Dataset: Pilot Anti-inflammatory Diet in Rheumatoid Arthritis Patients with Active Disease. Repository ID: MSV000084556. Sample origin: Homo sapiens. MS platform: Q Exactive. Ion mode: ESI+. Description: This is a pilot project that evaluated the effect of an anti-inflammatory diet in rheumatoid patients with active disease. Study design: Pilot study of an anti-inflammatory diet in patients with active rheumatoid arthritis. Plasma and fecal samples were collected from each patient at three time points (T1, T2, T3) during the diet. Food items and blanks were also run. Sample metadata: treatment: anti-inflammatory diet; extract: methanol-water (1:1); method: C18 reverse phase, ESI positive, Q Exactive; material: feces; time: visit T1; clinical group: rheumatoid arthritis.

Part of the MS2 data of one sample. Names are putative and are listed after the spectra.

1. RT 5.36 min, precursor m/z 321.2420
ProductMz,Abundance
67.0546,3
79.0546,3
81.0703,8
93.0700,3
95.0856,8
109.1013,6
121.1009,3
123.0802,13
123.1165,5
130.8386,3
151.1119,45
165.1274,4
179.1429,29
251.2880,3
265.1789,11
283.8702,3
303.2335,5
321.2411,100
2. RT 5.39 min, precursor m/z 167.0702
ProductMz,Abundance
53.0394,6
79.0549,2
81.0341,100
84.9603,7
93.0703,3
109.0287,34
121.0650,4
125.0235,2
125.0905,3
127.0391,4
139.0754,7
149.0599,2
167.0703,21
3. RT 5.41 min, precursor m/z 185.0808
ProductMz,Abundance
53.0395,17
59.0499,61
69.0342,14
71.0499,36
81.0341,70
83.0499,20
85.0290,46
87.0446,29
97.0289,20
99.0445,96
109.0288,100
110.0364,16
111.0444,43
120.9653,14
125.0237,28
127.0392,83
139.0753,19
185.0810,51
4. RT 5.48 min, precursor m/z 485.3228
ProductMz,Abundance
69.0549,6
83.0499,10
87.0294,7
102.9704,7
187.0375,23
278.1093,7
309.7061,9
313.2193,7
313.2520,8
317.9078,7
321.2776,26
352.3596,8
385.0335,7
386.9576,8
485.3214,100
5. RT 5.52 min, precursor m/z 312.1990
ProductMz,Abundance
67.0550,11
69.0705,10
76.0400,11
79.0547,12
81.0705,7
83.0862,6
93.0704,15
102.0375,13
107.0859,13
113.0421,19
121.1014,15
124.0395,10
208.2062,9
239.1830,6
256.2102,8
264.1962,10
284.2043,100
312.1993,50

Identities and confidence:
1 (321.2420): The ion is C20H33O3+.
Peak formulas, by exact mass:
67.0546 C5H7+
79.0546 C6H7+
81.0703 C6H9+
93.0700 C7H9+
95.0856 C7H11+
109.1013 C8H13+
121.1009 C9H13+
123.0802 C8H11O+
123.1165 C9H15+
151.1119 C10H15O+
165.1274 C11H17O+
179.1429 C12H19O+
321.2411 C20H33O3+ precursor
2 (167.0702): The ion is C9H11O3+.
Peak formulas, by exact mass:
53.0394 C4H5+
81.0341 C5H5O+ loss of C4H6O2
109.0287 C6H5O2+ loss of C3H6O
139.0754 C8H11O2+ loss of CO
167.0703 C9H11O3+ precursor
3 (185.0808): The ion is C9H13O4+.
Peak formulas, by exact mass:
53.0395 C4H5+
59.0499 C3H7O+
69.0342 C4H5O+
71.0499 C4H7O+
81.0341 C5H5O+
83.0499 C5H7O+
85.0290 C4H5O2+
87.0446 C4H7O2+ loss of C5H6O2
97.0289 C5H5O2+ loss of C4H8O2
99.0445 C5H7O2+ loss of C4H6O2
109.0288 C6H5O2+ loss of C3H8O2
110.0364 C6H6O2+•
111.0444 C6H7O2+ loss of C3H6O2
125.0237 C6H5O3+ loss of C3H8O
127.0392 C6H7O3+ loss of C3H6O
139.0753 C8H11O2+ loss of CH2O2
185.0810 C9H13O4+ precursor
4 (485.3228): Unknown.
5 (312.1990): The ion is C17H30NO2S+.
Peak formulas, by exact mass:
67.0550 C5H7+
69.0705 C5H9+
76.0400 C2H6NO2+
79.0547 C6H7+
81.0705 C6H9+
83.0862 C6H11+
93.0704 C7H9+
102.0375 C4H8NS+
107.0859 C8H11+
113.0421 C6H9S+
121.1014 C9H13+
124.0395 C6H6NO2+
208.2062 C14H26N+
239.1830 C15H27S+ loss of C2H3NO2
256.2102 C15H30NS+ loss of C2O2
264.1962 C16H26NO2+ loss of CH4S
284.2043 C16H30NOS+ loss of CO
312.1993 C17H30NO2S+ precursor
